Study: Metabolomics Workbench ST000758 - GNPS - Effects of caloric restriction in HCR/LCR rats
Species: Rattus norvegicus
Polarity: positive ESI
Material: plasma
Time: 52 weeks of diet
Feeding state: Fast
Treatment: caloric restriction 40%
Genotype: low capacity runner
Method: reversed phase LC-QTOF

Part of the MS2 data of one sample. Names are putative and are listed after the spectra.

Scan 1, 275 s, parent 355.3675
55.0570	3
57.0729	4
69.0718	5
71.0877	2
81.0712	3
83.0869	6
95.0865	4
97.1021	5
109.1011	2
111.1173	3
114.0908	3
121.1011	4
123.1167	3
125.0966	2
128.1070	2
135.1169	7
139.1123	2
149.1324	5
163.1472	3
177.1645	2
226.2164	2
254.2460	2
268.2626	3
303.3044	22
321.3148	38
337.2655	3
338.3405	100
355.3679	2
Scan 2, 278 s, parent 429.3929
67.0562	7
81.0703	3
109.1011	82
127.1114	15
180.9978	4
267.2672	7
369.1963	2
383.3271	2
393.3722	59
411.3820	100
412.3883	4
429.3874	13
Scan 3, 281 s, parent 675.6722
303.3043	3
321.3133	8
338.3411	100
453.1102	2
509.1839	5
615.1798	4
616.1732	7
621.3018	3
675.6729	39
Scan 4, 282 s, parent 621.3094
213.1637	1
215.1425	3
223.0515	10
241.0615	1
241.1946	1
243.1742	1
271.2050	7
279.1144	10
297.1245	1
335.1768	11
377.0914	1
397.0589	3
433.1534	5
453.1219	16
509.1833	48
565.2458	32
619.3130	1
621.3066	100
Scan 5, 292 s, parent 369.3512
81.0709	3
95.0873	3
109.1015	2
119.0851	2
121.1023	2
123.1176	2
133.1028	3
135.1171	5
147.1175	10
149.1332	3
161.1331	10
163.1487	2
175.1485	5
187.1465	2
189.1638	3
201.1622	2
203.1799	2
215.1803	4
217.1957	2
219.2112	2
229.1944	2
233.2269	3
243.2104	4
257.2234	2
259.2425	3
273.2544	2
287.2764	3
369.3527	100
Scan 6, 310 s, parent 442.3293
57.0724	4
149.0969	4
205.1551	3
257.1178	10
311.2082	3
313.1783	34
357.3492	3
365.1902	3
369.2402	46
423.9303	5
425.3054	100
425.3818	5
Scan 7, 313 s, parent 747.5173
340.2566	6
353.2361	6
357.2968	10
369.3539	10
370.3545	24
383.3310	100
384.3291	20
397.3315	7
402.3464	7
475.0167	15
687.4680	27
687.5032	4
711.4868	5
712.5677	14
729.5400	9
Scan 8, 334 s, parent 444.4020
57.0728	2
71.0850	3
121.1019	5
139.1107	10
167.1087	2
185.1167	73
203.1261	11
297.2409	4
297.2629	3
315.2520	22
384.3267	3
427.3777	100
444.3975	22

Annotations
1 (355.3675): Best ion formula, uncertain: C22H47N2O+.
2 (429.3929): Main product ions: 411.3820 C26H51O3+, 393.3722 C26H49O2+, 267.2672 C18H35O+, 127.1114 C8H15O+, 109.1011 C8H13+. Likely formula C26H52O4 ([M+H]+, ion C26H53O4+). Class: Fatty Acyls. Estimated probability 1.00.
3 (675.6722): Peaks explained: 338.3411 C22H44NO+, 321.3133 C22H41O+. Composition C44H87N2O2+; not identified further. Estimated probability 0.98.
4 (621.3094): Likely formula C33H50O7P2 ([M+H]+, ion C33H51O7P2+). Class: Benzene and substituted derivatives.
Possible structures for C33H50O7P2 [M+H]+ (probability): CC(C)(C)c1ccc(OP2OCC3(CO2)COP(=O)(Oc2ccc(C(C)(C)C)cc2C(C)(C)C)OC3)c(C(C)(C)C)c1, p=30%; CC(C)(C)c1ccc(OP2(=O)OCC3(CO2)COP(=O)(c2ccc(C(C)(C)C)cc2C(C)(C)C)OC3)c(C(C)(C)C)c1 (in silico), p=4%; not listed, p=66%
5 (369.3512): Composition C27H45+; not identified further.
6 (442.3293): Composition C28H44NO3+; not identified further.
7 (747.5173): No annotation.
8 (444.4020): Assigned ions: 427.3777 C26H51O4+, 315.2520 C18H35O4+, 203.1261 C10H19O4+, 185.1167 C10H17O3+. Likely formula C26H50O4 ([M+NH4]+, ion C26H54NO4+). Class: Fatty Acyls. Estimated probability 1.00.
Possible structures for C26H50O4 [M+NH4]+ (probability): Dioctyl sebacate, CCCCCCCCOC(=O)CCCCCCCCC(=O)OCCCCCCCC, p=30%; bis (2ethylhexyl) sebacate, CCCCC(CC)COC(=O)CCCCCCCCC(=O)OCC(CC)CCCC, p=9%; bis(6-methylheptyl) decanedioate, CC(C)CCCCCOC(=O)CCCCCCCCC(=O)OCCCCCC(C)C, p=7%; not listed, p=54%
